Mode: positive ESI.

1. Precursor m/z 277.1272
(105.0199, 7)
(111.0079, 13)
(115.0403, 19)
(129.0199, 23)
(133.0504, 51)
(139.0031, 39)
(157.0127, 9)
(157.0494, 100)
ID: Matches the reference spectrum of Triethyl citrate. Formula C12H20O7, ion [M+H]+, structure CCOC(=O)CC(O)(CC(=O)OCC)C(=O)OCC. No standard was run, so an isomer is possible. (Organic acids and derivatives / Carboxylic acids and derivatives). Observed at 242 s.
Peaks:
- m/z 105.0199 C3H5O4+
- m/z 111.0079 C5H3O3+
- m/z 115.0403 C5H7O3+
- m/z 129.0199 C5H5O4+
- m/z 133.0504 C5H9O4+
- m/z 157.0494 C7H9O4+

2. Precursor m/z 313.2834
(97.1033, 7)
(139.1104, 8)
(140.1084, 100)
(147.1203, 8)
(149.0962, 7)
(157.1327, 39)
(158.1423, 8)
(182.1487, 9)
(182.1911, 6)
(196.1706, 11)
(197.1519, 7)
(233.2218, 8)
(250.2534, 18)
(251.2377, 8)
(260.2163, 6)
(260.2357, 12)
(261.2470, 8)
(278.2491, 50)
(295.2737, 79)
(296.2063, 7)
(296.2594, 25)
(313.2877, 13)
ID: Ion formula probably C18H37N2O2+. Observed at 263 s.
Peaks:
- m/z 140.1084 C8H14NO+
- m/z 149.0962 C10H13O+
- m/z 157.1327 C8H17N2O+
- m/z 182.1911 C12H24N+
- m/z 196.1706 C12H22NO+
- m/z 233.2218 C12H29N2O2+ (C6H8 lost)
- m/z 250.2534 C17H32N+ (CH5NO2 lost)
- m/z 251.2377 C17H31O+ (CH6N2O lost)
- m/z 260.2357 C18H30N+ (2 H2O + NH3 lost)
- m/z 278.2491 C18H32NO+ (H2O + NH3 lost)
- m/z 295.2737 C18H35N2O+ (H2O lost)
- m/z 296.2594 C18H34NO2+ (NH3 lost)
- m/z 313.2877 precursor

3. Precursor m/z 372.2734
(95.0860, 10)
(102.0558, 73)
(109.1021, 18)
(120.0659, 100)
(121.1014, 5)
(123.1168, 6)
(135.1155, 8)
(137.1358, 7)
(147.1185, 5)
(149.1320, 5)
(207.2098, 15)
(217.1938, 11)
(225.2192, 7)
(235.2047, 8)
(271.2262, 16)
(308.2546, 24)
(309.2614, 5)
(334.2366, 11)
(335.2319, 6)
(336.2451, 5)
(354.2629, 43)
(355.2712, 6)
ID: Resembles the [M+H]+ spectrum of FA 15:1 amide of threonine (m/z 342.2639); the precursor differs by +CH2O. 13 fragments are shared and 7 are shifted. Ion C20H38NO5+, neutral C20H37NO5. The formula is firmer than the structure. Observed at 289 s.
Peaks:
- m/z 95.0860 C7H11+
- m/z 102.0558 C4H8NO2+
- m/z 109.1021 C8H13+
- m/z 120.0659 C4H10NO3+
- m/z 121.1014 C9H13+
- m/z 123.1168 C9H15+
- m/z 149.1320 C11H17+
- m/z 235.2047 C16H27O+
- m/z 354.2629 C20H36NO4+ (H2O lost)

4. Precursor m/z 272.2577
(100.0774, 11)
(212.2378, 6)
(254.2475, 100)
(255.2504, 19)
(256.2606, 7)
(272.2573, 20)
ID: Ion formula C16H34NO2+; adduct and structure open. Observed at 302 s.
Peaks:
- m/z 100.0774 C5H10NO+
- m/z 212.2378 C14H30N+ (C2H4O2 lost)
- m/z 254.2475 C16H32NO+ (H2O lost)
- m/z 272.2573 precursor

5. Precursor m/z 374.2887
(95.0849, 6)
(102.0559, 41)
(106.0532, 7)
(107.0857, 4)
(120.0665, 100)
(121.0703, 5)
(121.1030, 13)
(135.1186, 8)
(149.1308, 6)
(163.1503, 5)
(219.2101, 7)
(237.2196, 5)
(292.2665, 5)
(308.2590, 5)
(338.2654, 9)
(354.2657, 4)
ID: Ion C20H40NO5+, likely [M+H]+ of C20H39NO5; structure open. Likely class: Carboxylic acids and derivatives. Observed at 320 s.
Peaks:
- m/z 95.0849 C7H11+
- m/z 102.0559 C4H8NO2+
- m/z 107.0857 C8H11+
- m/z 120.0665 C4H10NO3+
- m/z 121.1030 C9H13+
- m/z 135.1186 C10H15+
- m/z 292.2665 C19H34NO+ (CH6O4 lost)
- m/z 308.2590 C19H34NO2+ (CH6O3 lost)

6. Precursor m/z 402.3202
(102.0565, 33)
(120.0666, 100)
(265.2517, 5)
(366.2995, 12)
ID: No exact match. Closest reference: FA 18:1 amide of threonine ([M+H]+ 384.3108), shifted by +18.0106 (+H2O). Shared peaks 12, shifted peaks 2. Ion formula C22H44NO5+. Reads as water added: a hydrated form, or a less dehydrated ion of the same compound. The formula is firmer than the structure. Observed at 339 s.
Peaks:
- m/z 102.0565 C4H8NO2+
- m/z 120.0666 C4H10NO3+
- m/z 265.2517 C18H33O+
- m/z 366.2995 C22H40NO3+ (2 H2O lost)

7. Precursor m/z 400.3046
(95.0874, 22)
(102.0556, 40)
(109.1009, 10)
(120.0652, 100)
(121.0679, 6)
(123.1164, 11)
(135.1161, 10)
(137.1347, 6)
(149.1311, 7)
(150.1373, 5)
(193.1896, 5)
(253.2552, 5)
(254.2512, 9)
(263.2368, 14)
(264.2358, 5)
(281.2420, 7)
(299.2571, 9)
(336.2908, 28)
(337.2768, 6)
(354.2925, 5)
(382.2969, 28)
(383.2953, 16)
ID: Ion C22H42NO5+, likely [M+H]+ of C22H41NO5; structure open. Observed at 347 s.
Peaks:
- m/z 102.0556 C4H8NO2+
- m/z 109.1009 C8H13+
- m/z 120.0652 C4H10NO3+
- m/z 123.1164 C9H15+
- m/z 135.1161 C10H15+
- m/z 253.2552 C17H33O+
- m/z 263.2368 C18H31O+
- m/z 299.2571 C18H35O3+
- m/z 336.2908 C21H38NO2+ (CH2O2 + H2O lost)
- m/z 337.2768 C21H37O3+ (CH5NO2 lost)
- m/z 382.2969 C22H40NO4+ (H2O lost)

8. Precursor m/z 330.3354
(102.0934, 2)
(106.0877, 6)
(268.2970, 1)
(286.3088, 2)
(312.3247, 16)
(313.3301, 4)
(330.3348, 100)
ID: Ion formula C20H44NO2+; adduct and structure open. Likely class: Fatty Acyls. Observed at 361 s.
Peaks:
- m/z 286.3088 C18H40NO+ (C2H4O lost)
- m/z 312.3247 C20H42NO+ (H2O lost)
- m/z 330.3348 precursor

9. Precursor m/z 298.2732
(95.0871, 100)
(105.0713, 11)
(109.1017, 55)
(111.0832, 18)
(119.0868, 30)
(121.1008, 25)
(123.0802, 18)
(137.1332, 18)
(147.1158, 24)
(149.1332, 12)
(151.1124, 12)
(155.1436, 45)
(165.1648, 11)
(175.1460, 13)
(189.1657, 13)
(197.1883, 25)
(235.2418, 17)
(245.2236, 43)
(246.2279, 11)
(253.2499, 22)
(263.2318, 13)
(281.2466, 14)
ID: Ion formula C18H36NO2+; adduct and structure open. Observed at 379 s.
Peaks:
- m/z 95.0871 C7H11+
- m/z 105.0713 C8H9+
- m/z 109.1017 C8H13+
- m/z 119.0868 C9H11+
- m/z 121.1008 C9H13+
- m/z 123.0802 C8H11O+
- m/z 137.1332 C10H17+
- m/z 147.1158 C11H15+
- m/z 149.1332 C11H17+
- m/z 151.1124 C10H15O+
- m/z 155.1436 C10H19O+
- m/z 165.1648 C12H21+
- m/z 235.2418 C17H31+ (CH5NO2 lost)
- m/z 281.2466 C18H33O2+ (NH3 lost)

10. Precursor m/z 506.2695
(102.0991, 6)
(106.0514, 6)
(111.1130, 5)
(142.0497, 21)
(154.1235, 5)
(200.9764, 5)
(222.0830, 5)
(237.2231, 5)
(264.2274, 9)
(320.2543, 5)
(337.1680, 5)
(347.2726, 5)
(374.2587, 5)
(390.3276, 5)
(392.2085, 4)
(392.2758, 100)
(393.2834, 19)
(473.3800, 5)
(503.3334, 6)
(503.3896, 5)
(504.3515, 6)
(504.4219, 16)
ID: Unknown. Observed at 404 s.

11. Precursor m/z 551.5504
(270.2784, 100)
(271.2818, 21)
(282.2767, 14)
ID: Ion formula C35H71N2O2+; adduct and structure open. Observed at 444 s.
Peaks:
- m/z 270.2784 C17H36NO+

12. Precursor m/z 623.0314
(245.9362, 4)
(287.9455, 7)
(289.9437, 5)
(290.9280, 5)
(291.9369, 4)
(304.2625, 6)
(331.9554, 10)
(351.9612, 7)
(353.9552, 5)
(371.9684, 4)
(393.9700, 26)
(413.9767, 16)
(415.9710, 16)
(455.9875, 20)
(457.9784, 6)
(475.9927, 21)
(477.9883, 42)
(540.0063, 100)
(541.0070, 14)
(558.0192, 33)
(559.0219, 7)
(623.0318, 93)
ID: Unknown. Observed at 444 s.

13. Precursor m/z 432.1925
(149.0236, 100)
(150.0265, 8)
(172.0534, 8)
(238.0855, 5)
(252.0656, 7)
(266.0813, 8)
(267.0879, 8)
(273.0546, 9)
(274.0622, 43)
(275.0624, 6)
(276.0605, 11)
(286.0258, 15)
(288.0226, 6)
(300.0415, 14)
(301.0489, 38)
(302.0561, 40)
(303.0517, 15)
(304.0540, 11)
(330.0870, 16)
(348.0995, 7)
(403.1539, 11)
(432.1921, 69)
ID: Ion C24H31ClNO4+, likely [M+H]+ of C24H30ClNO4; structure open. Likely class: Benzene and substituted derivatives. Observed at 467 s.
Peaks:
- m/z 149.0236 C8H5O3+
- m/z 172.0534 C8H11ClNO+
- m/z 274.0622 C15H13ClNO2+
- m/z 302.0561 C16H13ClNO3+
- m/z 330.0870 C18H17ClNO3+
- m/z 348.0995 C18H19ClNO4+ (C6H12 lost)
- m/z 432.1921 precursor
Chance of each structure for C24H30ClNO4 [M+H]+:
- CCCCCCOC(=O)c1ccccc1C(=O)c1cc(Cl)c(N(CC)CC)cc1O: 0.18
- CCCCCCOC(=O)c1ccccc1C(=O)c1ccc(N(CC)CC)c(Cl)c1O: 0.18
- not listed: 0.64

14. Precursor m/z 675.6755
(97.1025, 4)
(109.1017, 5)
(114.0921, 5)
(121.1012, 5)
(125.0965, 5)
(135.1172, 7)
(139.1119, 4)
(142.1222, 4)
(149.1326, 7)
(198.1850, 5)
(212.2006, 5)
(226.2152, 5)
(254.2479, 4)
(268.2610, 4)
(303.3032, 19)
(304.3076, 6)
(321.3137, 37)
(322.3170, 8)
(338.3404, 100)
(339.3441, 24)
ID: Ion formula C44H87N2O2+; adduct and structure open. Observed at 505 s.
Peaks:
- m/z 97.1025 C7H13+
- m/z 109.1017 C8H13+
- m/z 114.0921 C6H12NO+
- m/z 121.1012 C9H13+
- m/z 125.0965 C8H13O+
- m/z 135.1172 C10H15+
- m/z 139.1119 C9H15O+
- m/z 142.1222 C8H16NO+
- m/z 149.1326 C11H17+
- m/z 198.1850 C12H24NO+
- m/z 212.2006 C13H26NO+
- m/z 226.2152 C14H28NO+
- m/z 254.2479 C16H32NO+
- m/z 321.3137 C22H41O+
- m/z 338.3404 C22H44NO+

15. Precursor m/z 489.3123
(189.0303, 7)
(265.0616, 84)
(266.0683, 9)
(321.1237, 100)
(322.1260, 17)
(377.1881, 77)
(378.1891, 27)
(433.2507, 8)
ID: Ion C29H46O4P+, likely [M+H]+ of C29H45O4P; structure open. Observed at 512 s.
Peaks:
- m/z 189.0303 C7H10O4P+
- m/z 265.0616 C13H14O4P+
- m/z 321.1237 C17H22O4P+
- m/z 377.1881 C21H30O4P+
- m/z 433.2507 C25H38O4P+ (C4H8 lost)
Chance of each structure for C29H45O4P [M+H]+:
- bis(2,4-ditert-butylphenyl) methyl phosphate, COP(=O)(Oc1ccc(C(C)(C)C)cc1C(C)(C)C)Oc1ccc(C(C)(C)C)cc1C(C)(C)C: 0.30
- Cc1cc(C(C)(C)C)c(OP(=O)(O)Oc2ccc(C(C)(C)C)cc2C(C)(C)C)c(C(C)(C)C)c1 (in silico): 0.08
- not listed: 0.62

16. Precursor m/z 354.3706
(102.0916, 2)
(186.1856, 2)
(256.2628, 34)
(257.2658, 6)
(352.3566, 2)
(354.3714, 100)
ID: Ion C23H48NO+, likely [M+H]+ of C23H47NO; structure open. Likely class: Fatty Acyls. Observed at 520 s.
Peaks:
- m/z 102.0916 C5H12NO+
- m/z 186.1856 C11H24NO+
- m/z 256.2628 C16H34NO+ (C7H14 lost)
- m/z 354.3714 precursor
Chance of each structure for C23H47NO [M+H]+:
- N-heptylhexadecanamide, CCCCCCCCCCCCCCCC(=O)NCCCCCCC: 0.49
- not listed: 0.51

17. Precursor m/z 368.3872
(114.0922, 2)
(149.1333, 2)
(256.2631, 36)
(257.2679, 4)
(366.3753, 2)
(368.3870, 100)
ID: Ion C24H50NO+, likely [M+H]+ of C24H49NO; structure open. Likely class: Fatty Acyls. Observed at 535 s.
Peaks:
- m/z 114.0922 C6H12NO+
- m/z 149.1333 C11H17+
- m/z 256.2631 C16H34NO+
- m/z 368.3870 precursor
Chance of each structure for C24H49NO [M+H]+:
- N-octylhexadecanamide, CCCCCCCCCCCCCCCC(=O)NCCCCCCCC: 0.38
- 14-methyl-N-octylpentadecanamide, CCCCCCCCNC(=O)CCCCCCCCCCCCC(C)C: 0.04
- not listed: 0.58

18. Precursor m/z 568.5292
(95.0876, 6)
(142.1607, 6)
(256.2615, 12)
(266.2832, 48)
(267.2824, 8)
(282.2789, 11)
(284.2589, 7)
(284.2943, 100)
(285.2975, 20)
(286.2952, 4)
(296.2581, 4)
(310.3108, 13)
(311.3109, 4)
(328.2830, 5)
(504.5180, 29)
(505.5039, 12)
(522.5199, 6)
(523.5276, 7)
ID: Ion C35H70NO4+, likely [M+H]+ of C35H69NO4; structure open. Likely class: Sphingolipids. Observed at 550 s.
Peaks:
- m/z 142.1607 C9H20N+
- m/z 266.2832 C18H36N+
- m/z 282.2789 C18H36NO+
- m/z 284.2589 C17H34NO2+
- m/z 284.2943 C18H38NO+
- m/z 296.2581 C18H34NO2+
- m/z 310.3108 C20H40NO+
- m/z 328.2830 C19H38NO3+
- m/z 504.5180 C34H66NO+ (CH2O2 + H2O lost)
- m/z 505.5039 C34H65O2+ (CH5NO2 lost)

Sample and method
Organism: Bacillus subtilis
Mass spectrometer: maXis
Material: fengycin
Run type: standard
Strain: EA-CB0015
Title: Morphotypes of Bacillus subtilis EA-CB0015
